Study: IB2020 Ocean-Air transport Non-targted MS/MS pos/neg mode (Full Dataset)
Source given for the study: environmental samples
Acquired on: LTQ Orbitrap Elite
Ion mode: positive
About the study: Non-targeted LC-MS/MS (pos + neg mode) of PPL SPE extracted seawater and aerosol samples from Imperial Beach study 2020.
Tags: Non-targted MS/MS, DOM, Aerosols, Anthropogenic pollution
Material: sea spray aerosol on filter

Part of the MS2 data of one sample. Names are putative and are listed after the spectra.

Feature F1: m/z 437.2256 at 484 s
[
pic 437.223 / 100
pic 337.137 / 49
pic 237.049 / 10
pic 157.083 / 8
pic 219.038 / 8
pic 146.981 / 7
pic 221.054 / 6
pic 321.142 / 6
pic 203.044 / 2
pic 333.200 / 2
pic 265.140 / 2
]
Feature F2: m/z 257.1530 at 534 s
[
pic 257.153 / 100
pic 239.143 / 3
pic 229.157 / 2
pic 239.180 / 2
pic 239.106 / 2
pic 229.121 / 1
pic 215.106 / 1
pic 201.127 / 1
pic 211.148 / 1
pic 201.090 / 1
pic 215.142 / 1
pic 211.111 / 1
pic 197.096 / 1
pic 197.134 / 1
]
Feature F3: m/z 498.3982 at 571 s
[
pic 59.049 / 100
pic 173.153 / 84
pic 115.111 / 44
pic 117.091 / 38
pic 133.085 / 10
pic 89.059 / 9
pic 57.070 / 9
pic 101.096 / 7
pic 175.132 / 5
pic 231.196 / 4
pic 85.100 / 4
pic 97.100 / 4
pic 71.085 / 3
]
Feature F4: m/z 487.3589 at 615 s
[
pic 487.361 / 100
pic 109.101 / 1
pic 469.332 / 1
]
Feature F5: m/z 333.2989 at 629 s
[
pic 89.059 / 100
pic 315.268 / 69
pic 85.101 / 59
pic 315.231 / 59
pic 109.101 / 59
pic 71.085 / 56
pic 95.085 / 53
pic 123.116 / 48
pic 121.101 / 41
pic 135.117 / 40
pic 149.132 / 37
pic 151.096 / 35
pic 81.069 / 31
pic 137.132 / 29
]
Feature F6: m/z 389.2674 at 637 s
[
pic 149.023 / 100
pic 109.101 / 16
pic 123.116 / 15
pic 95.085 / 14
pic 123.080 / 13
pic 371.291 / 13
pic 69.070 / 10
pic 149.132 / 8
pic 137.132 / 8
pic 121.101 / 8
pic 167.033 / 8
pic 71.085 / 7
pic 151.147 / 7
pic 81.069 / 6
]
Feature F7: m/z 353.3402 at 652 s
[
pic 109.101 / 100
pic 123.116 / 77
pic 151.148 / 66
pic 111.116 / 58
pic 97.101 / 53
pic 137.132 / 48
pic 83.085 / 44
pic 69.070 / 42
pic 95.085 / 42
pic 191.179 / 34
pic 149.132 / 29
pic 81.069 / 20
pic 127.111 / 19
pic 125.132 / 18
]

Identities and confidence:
F1 (437.2256): C18H39O8P, [M+Na]+, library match (level 2). SMILES C(COCCC(C)O)OP(=O)(OCCOCCCC)OCCOCCCC.
Peak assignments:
- m/z 146.981 C2H5NaO4P+
- m/z 157.083 C6H14NaO3+
- m/z 219.038 C6H13NaO5P+
- m/z 221.054 C6H15NaO5P+
- m/z 237.049 C6H15NaO6P+
- m/z 321.142 C12H27NaO6P+
- m/z 337.137 C12H27NaO7P+
- m/z 437.223 C18H39NaO8P+ precursor
F2 (257.1530): Ion formula C17H21O2+; adduct and structure open. (p = 0.99).
Peak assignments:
- m/z 197.096 C14H13O+ (loss of C3H8O)
- m/z 201.090 C13H13O2+ (loss of C4H8)
- m/z 201.127 C14H17O+ (loss of C3H4O)
- m/z 211.111 C15H15O+ (loss of C2H6O)
- m/z 211.148 C16H19+ (loss of CH2O2)
- m/z 215.106 C14H15O2+ (loss of C3H6)
- m/z 215.142 C15H19O+ (loss of C2H2O)
- m/z 229.121 C15H17O2+ (loss of C2H4)
- m/z 229.157 C16H21O+ (loss of CO)
- m/z 239.143 C17H19O+ (loss of H2O)
- m/z 257.153 C17H21O2+ precursor
F3 (498.3982): Ion C25H56NO8+, likely [M+NH4]+ of C25H52O8; structure open. Likely class: Organooxygen compounds. (p = 0.95).
Peak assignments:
- m/z 57.070 C4H9+
- m/z 59.049 C3H7O+
- m/z 85.100 C6H13+
- m/z 89.059 C4H9O2+
- m/z 101.096 C6H13O+
- m/z 115.111 C7H15O+
- m/z 117.091 C6H13O2+
- m/z 133.085 C6H13O3+
- m/z 173.153 C10H21O2+
- m/z 175.132 C9H19O3+
Possible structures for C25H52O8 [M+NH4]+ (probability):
- CCCCOCC(C)OCC(C)OCC(C)OCC(C)OCC(C)OCC(C)OCC(C)O (36%)
- CCCCOC(C)COC(C)COC(C)COC(C)COC(C)COC(C)COC(C)CO (7%)
- CCC(C)OCC(C)OCC(C)OCC(C)OCC(C)OCC(C)OCC(C)OCC(C)O (5%)
- CC(C)COC(C)COC(C)COC(C)COC(C)COC(C)COC(C)COC(C)CO (4%)
- not listed (48%)
F4 (487.3589): Ion C25H52NaO7+, likely [M+Na]+ of C25H52O7; structure open. Likely class: Organooxygen compounds. This ion alone may not settle the call.
Peak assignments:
- m/z 109.101 C8H13+
- m/z 487.361 C25H52NaO7+ precursor
F5 (333.2989): Ion C19H41O4+, likely [M+H]+ of C19H40O4; structure open. Likely class: Organooxygen compounds.
Peak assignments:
- m/z 71.085 C5H11+
- m/z 81.069 C6H9+
- m/z 85.101 C6H13+
- m/z 95.085 C7H11+
- m/z 109.101 C8H13+
- m/z 121.101 C9H13+
- m/z 123.116 C9H15+
- m/z 135.117 C10H15+
- m/z 137.132 C10H17+
- m/z 149.132 C11H17+
- m/z 151.096 C6H15O4+
Possible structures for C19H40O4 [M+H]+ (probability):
- 2-[2-(2-tridecoxyethoxy)ethoxy]ethanol, CCCCCCCCCCCCCOCCOCCOCCO (41%)
- not listed (59%)
F6 (389.2674): Ion formula C24H37O4+; adduct and structure open. (p = 0.99).
Peak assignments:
- m/z 69.070 C5H9+
- m/z 71.085 C5H11+
- m/z 81.069 C6H9+
- m/z 95.085 C7H11+
- m/z 109.101 C8H13+
- m/z 121.101 C9H13+
- m/z 123.080 C8H11O+
- m/z 123.116 C9H15+
- m/z 137.132 C10H17+
- m/z 149.023 C8H5O3+
- m/z 149.132 C11H17+
- m/z 151.147 C11H19+
- m/z 167.033 C8H7O4+
F7 (353.3402): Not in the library, but it fragments like FA 22:1 offset by +14.0157 = +CH2. Formula C23H44O2, [M+H]+. Likely change: one more CH2 (methylated form or homolog). The formula is firmer than the structure.
Peak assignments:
- m/z 69.070 C5H9+
- m/z 81.069 C6H9+
- m/z 83.085 C6H11+
- m/z 95.085 C7H11+
- m/z 97.101 C7H13+
- m/z 109.101 C8H13+
- m/z 111.116 C8H15+
- m/z 123.116 C9H15+
- m/z 125.132 C9H17+
- m/z 127.111 C8H15O+
- m/z 137.132 C10H17+
- m/z 149.132 C11H17+
- m/z 151.148 C11H19+
- m/z 191.179 C14H23+
